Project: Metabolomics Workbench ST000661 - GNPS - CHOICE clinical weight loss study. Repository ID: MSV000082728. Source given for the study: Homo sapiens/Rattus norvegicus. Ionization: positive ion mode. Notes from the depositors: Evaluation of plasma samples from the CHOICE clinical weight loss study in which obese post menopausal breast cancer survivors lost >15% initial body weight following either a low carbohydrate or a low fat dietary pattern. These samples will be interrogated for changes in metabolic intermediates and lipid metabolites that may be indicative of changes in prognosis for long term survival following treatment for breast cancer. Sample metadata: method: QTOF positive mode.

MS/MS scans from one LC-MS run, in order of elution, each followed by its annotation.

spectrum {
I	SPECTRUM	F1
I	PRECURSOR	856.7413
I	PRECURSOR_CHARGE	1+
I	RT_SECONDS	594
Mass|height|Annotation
223.208|88|
261.222|208|C18H29O+
263.236|176|C18H31O+
299.258|114|
337.275|566|C21H37O3+
535.472|122|
557.454|224|
559.473|4077|C36H63O4+
561.489|2223|C36H65O4+
571.474|92|
573.487|99|
575.504|144|
583.471|93|
585.488|93|
587.504|101|
597.488|1731|C39H65O4+
599.504|4033|C39H67O4+
601.516|127|
617.519|155|
821.706|239|C54H93O5+ (loss of H2O + NH3)
839.712|1907|C54H95O6+ (loss of NH3)
856.741|10000|precursor
}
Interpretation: Level 3: TG 51:5 | C54H94O6 | [M+NH4]+.

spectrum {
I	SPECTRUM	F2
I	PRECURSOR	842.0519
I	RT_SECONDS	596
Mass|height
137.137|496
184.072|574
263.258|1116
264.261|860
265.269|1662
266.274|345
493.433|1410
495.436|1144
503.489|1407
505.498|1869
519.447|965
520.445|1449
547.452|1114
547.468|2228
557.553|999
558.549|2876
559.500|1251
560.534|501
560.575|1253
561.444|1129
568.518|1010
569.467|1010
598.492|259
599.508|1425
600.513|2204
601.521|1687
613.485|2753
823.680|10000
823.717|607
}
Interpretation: Not annotated.

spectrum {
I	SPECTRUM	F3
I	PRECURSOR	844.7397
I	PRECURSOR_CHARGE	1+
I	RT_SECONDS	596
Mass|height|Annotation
123.118|338|
211.206|643|C14H27O+
245.227|812|C18H29+
261.222|814|C18H29O+
263.237|1821|C18H31O+
285.243|1052|C17H33O3+
319.263|642|C21H35O2+
337.274|1022|C21H37O3+
525.466|493|C36H61O2+
543.475|347|
545.454|4336|
547.470|9639|
547.917|1046|
548.254|837|
548.458|1426|
548.667|949|
548.810|435|
548.831|1830|
549.008|2167|
549.189|2002|
549.362|438|
549.489|716|C35H65O4+
571.472|1095|C37H63O4+
573.486|2646|
575.502|1211|
597.609|358|
599.502|10000|
600.541|1459|
600.906|398|
600.930|365|
601.514|3457|
715.594|320|
809.701|1786|C53H93O5+ (loss of H2O + NH3)
827.708|7144|
842.060|840|
844.735|4138|precursor
}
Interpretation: Lipid: TG 50:4 (C53H94O6, [M+NH4]+). Only the total of carbons and double bonds is known.

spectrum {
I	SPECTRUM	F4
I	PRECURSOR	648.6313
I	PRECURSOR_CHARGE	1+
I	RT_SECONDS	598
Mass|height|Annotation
252.270|907|C17H34N+
264.269|4285|C18H34N+
282.282|419|
366.378|91|
384.379|104|
618.614|744|
618.640|307|
628.631|119|
630.562|136|
630.617|3430|
648.628|10000|precursor
}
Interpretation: ceramide; Cer 18:1;O2/24:1; C42H81NO3; [M+H]+. Double-bond positions are not determined.

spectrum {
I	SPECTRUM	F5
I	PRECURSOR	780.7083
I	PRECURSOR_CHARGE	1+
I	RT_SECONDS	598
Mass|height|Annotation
95.088|74|
121.102|70|
239.239|66|
265.253|70|
285.244|112|
313.272|156|
389.309|153|
465.394|79|
467.411|264|C29H55O4+
479.409|558|C30H55O4+
481.426|3230|C30H57O4+
493.427|1272|C31H57O4+
495.439|577|
505.827|117|
507.441|3062|C32H59O4+
509.458|465|C32H61O4+
521.460|1360|C33H61O4+
523.473|1089|C33H63O4+
535.472|1076|C34H63O4+
535.526|70|
537.489|573|C34H65O4+
549.489|288|C35H65O4+
551.496|183|
563.505|1592|C36H67O4+
565.514|196|
577.518|1302|
577.567|77|
591.534|1312|C38H71O4+
605.552|341|C39H73O4+
619.568|190|C40H75O4+
639.567|164|
762.797|155|
780.709|10000|precursor
}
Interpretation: Lipid: TG 45:1 (C48H90O6, [M+NH4]+). Sum composition; the individual chains are not resolved.

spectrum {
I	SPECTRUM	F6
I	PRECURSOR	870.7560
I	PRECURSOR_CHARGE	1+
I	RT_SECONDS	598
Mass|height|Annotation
121.102|260|
123.118|240|
135.118|287|
149.133|233|
163.148|214|
237.222|465|C16H29O+
245.227|476|C18H29+
261.222|667|C18H29O+
263.238|1227|C18H31O+
311.259|555|C19H35O3+
317.248|213|
319.264|398|
337.275|951|C21H37O3+
339.290|255|
525.469|270|
547.472|539|C35H63O4+
571.472|3252|C37H63O4+
573.487|10000|C37H65O4+
573.948|1134|
574.503|1646|C33H68NO6+
574.719|454|
574.862|624|
575.070|338|
575.500|3374|
597.488|3445|C39H65O4+
599.502|9336|C39H67O4+
600.545|303|
601.517|3120|
617.514|267|
625.519|477|C41H69O4+
741.607|226|
755.628|231|
835.718|1470|C55H95O5+ (loss of H2O + NH3)
853.727|6860|C55H97O6+ (loss of NH3)
867.992|630|
870.754|4749|precursor
}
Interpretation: triacylglycerol; TG 52:5; C55H96O6; [M+NH4]+. Sum composition; the individual chains are not resolved.

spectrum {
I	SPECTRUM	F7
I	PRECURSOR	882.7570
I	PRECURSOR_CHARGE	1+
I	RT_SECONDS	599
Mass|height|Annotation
133.102|86|
135.117|92|
161.132|95|
163.148|87|
203.179|147|C15H23+
237.222|138|C16H29O+
245.227|151|C18H29+
261.221|99|
263.238|321|C18H31O+
269.228|171|C20H29+
287.237|165|C20H31O+
299.260|143|C18H35O3+
311.258|104|
319.264|108|
337.275|429|C21H37O3+
339.288|92|
499.452|107|
543.483|96|
547.468|123|
561.488|2766|C36H65O4+
571.473|480|C37H63O4+
573.487|1587|C37H65O4+
575.503|748|C37H67O4+
585.488|625|C38H65O4+
587.500|196|
597.487|719|C39H65O4+
599.502|1682|C39H67O4+
600.510|139|
601.518|681|
623.504|726|C41H67O4+
625.517|168|
835.726|161|
853.724|340|
864.822|164|
865.727|639|C56H97O6+ (loss of NH3)
882.756|10000|precursor
}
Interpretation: [M+NH4]+ of TG 53:6, C56H96O6 (rule-based lipid annotation).

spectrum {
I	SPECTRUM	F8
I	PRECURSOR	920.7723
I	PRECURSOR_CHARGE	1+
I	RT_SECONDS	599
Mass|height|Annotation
133.102|219|
189.164|205|
203.180|831|C15H23+
245.227|223|
263.237|483|C18H31O+
269.227|952|C20H29+
287.238|1320|C20H31O+
337.275|1976|C21H37O3+
549.467|270|
573.488|283|
597.488|285|
597.607|200|
599.504|10000|C39H67O4+
601.518|975|C39H69O4+
617.514|228|
619.530|207|
621.491|611|C41H65O4+
623.504|6865|C41H67O4+
625.520|363|
885.735|600|C59H97O5+ (loss of H2O + NH3)
903.745|4705|C59H99O6+ (loss of NH3)
917.850|538|
920.771|6216|precursor
}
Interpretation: Lipid: TG 56:8 (C59H98O6, [M+NH4]+). Sum composition; the individual chains are not resolved.

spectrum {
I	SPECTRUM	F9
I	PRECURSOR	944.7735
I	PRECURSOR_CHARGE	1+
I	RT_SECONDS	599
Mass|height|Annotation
175.148|113|
203.179|303|C15H23+
245.226|133|
263.236|231|
269.225|386|
287.237|268|C20H31O+
311.242|142|
313.275|207|C19H37O3+
337.273|948|C21H37O3+
339.291|225|C21H39O3+
573.482|135|
597.486|323|
599.501|3625|
601.517|806|
603.534|1279|C39H71O4+
605.546|170|
615.495|231|
617.511|234|
619.535|160|
623.503|3374|C41H67O4+
625.525|200|
627.540|298|
629.551|160|C41H73O4+
631.567|218|C41H75O4+
643.532|163|C41H71O5+
645.543|468|
647.509|282|
647.557|127|
671.509|177|C45H67O4+
879.744|138|
903.739|210|
909.801|210|
927.761|831|
927.805|407|
941.792|163|
944.771|10000|precursor
}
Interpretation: Lipid: TG 58:10 (C61H98O6, [M+NH4]+). Only the total of carbons and double bonds is known.

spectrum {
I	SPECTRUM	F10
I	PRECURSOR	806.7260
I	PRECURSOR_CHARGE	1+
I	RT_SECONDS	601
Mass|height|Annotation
263.237|227|C18H31O+
491.407|207|
493.422|168|
495.441|319|C31H59O4+
505.426|487|C32H57O4+
507.441|774|C32H59O4+
509.458|3921|C32H61O4+
519.441|950|C33H59O4+
521.459|156|
522.523|80|
523.473|263|C33H63O4+
533.456|1587|C34H61O4+
535.473|132|
537.495|103|
547.474|2195|C35H63O4+
549.488|551|C35H65O4+
551.508|149|
561.489|2148|C36H65O4+
563.501|165|
575.504|1385|C37H67O4+
577.519|345|C37H69O4+
589.520|1136|C38H69O4+
591.526|97|
603.536|638|C39H71O4+
617.550|329|C40H73O4+
789.694|136|
806.725|10000|precursor
}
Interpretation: Level 3: TG 47:2 | C50H92O6 | [M+NH4]+.

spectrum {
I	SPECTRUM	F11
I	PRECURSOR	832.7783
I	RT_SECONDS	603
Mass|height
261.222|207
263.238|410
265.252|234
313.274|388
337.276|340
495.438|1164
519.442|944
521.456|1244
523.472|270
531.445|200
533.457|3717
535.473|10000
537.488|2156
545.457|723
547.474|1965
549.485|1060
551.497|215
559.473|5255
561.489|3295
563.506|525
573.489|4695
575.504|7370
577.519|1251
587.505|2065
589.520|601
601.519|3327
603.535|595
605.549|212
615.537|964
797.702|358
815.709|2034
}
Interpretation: Not annotated.

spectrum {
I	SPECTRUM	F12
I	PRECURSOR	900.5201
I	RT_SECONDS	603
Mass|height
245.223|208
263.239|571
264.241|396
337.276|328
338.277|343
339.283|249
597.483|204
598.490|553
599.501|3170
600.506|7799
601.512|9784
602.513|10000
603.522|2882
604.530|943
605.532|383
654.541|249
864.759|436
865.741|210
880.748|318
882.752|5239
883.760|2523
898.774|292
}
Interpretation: Unknown.

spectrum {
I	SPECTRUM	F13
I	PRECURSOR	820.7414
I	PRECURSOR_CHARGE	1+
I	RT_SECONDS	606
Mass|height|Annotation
123.117|225|
211.205|478|
239.236|421|
245.226|417|
263.237|1412|C18H31O+
285.242|366|
313.273|401|C19H37O3+
319.263|255|
519.440|2773|C33H59O4+
521.455|5200|
523.471|9487|
524.440|288|
545.740|267|
547.471|9897|
548.466|513|
549.487|1569|C35H65O4+
573.680|298|
575.502|10000|
576.522|477|C33H70NO6+
577.515|1154|
603.533|4990|
785.702|282|
803.712|889|C51H95O6+ (loss of NH3)
818.135|509|
820.737|3474|precursor
}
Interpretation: triacylglycerol; TG 48:2; C51H94O6; [M+NH4]+.

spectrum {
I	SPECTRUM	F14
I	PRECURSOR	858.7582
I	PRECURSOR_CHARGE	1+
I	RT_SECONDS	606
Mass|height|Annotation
263.236|226|
337.275|225|
339.289|216|
537.486|233|
559.472|1274|C36H63O4+
561.488|7046|C36H65O4+
563.503|834|C36H67O4+
573.488|261|
575.503|315|C37H67O4+
585.485|497|
587.501|187|
589.519|164|
599.504|4238|C39H67O4+
601.519|2323|C39H69O4+
823.722|192|
840.817|318|
841.729|2004|C54H97O6+ (loss of NH3)
858.755|10000|precursor
}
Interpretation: triacylglycerol; TG 51:4; C54H96O6; [M+NH4]+. Sum composition; the individual chains are not resolved.

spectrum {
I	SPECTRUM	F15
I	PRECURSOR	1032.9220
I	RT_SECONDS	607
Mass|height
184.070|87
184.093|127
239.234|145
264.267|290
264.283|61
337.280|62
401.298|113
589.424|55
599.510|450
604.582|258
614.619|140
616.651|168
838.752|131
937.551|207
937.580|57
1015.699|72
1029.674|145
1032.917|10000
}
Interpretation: Not annotated.

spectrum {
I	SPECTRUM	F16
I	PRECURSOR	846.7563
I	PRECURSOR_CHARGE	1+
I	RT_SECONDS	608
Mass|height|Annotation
123.117|211|
135.117|213|
211.205|382|
245.226|386|
263.237|1186|C18H31O+
265.253|507|C18H33O+
285.243|394|
313.274|260|
319.263|259|
337.274|285|
339.290|352|
545.457|491|C35H61O4+
545.738|201|
547.472|9863|C35H63O4+
549.487|10000|C35H65O4+
550.479|787|
551.505|355|
573.487|6938|C37H65O4+
575.503|6895|C37H67O4+
577.518|696|C37H69O4+
599.618|252|
601.518|9810|C39H69O4+
603.533|966|
629.549|201|
811.718|703|C53H95O5+ (loss of H2O + NH3)
829.729|3289|C53H97O6+ (loss of NH3)
844.072|585|
846.754|4375|precursor
}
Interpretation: Lipid: TG 50:3 (C53H96O6, [M+NH4]+).

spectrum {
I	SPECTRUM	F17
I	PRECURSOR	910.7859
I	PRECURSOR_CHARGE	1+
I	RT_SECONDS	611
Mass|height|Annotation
203.177|61|
262.251|205|
263.239|111|C18H31O+
287.238|76|C20H31O+
315.271|82|
327.287|55|
337.276|75|C21H37O3+
561.487|797|C36H65O4+
563.505|107|C36H67O4+
573.502|86|
575.501|292|
576.510|551|
577.523|55|
587.508|123|
587.659|55|
589.521|1050|C38H69O4+
597.486|200|
599.508|423|C39H67O4+
600.503|271|C38H66NO4+
601.520|261|C39H69O4+
602.521|76|
611.504|230|C40H67O4+
612.609|190|C42H78NO+
613.522|1715|C40H69O4+
615.538|243|C40H71O4+
623.506|171|C41H67O4+
623.531|65|
625.520|97|C41H69O4+
637.513|115|
651.535|830|C43H71O4+
875.743|191|
892.852|1077|
893.761|1399|C58H101O6+ (loss of NH3)
907.891|54|
907.927|96|
910.791|10000|precursor
}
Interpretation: triacylglycerol; TG 55:6; C58H100O6; [M+NH4]+. Only the total of carbons and double bonds is known.

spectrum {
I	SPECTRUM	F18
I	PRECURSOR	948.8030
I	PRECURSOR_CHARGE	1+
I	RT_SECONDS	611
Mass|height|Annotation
263.238|98|
297.259|79|
313.254|101|
315.268|167|C22H35O+
337.275|211|C21H37O3+
339.289|68|
599.505|1814|C39H67O4+
601.521|750|C39H69O4+
623.506|107|
627.536|396|C41H71O4+
649.520|746|C43H69O4+
651.537|2949|C43H71O4+
653.553|141|C43H73O4+
913.771|119|C61H101O5+ (loss of H2O + NH3)
931.779|2012|C61H103O6+ (loss of NH3)
948.806|10000|precursor
}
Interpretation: [M+NH4]+ of TG 58:8, C61H102O6 (rule-based lipid annotation). Only the total of carbons and double bonds is known.
